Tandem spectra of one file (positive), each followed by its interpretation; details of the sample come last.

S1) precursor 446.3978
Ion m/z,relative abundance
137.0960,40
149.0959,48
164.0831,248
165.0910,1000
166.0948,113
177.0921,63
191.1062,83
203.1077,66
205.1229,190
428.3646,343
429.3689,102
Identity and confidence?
Composition C29H52NO2+; not identified further. Likely class: Prenol lipids. It comes off at 11.2 min.
Peak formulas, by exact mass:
  m/z 205.1229 C13H17O2+
  m/z 203.1077 C13H15O2+
  m/z 191.1062 C12H15O2+
  m/z 177.0921 C11H13O2+
  m/z 165.0910 C10H13O2+
  m/z 149.0959 C10H13O+
Structure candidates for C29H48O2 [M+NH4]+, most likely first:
  C=C(C)CCCC(C)CCCC(C)CCCC1(C)CCc2c(C)c(O)c(C)c(C)c2O1 (0.26)
  Cc1c(C)c2c(c(C)c1O)CCC(C)(CCCC(C)CCCC(C)CCC1CC1C)O2 (0.04)
  not listed (0.70)

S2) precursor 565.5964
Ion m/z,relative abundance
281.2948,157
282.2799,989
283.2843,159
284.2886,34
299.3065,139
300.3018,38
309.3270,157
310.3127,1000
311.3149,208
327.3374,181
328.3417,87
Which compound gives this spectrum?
C37H77N2O+; most likely C37H76N2O as [M+H]+. No structure assigned. It comes off at 14.1 min.
Peak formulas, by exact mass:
  m/z 327.3374 C20H43N2O+
  m/z 310.3127 C20H40NO+
  m/z 309.3270 C20H41N2+
  m/z 299.3065 C18H39N2O+
  m/z 282.2799 C18H36NO+
  m/z 281.2948 C18H37N2+

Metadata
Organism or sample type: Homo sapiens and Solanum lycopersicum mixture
Instrument: maXis
Preparation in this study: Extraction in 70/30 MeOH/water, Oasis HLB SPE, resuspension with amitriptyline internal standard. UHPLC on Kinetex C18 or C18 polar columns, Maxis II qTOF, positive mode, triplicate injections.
Run details: material: mixture of human serum (NIST SRM 1950), human fecal extracts and tomato seedling extract; serum percent: 0; extract: 70/30 methanol/water, SPE Oasis HLB
Title: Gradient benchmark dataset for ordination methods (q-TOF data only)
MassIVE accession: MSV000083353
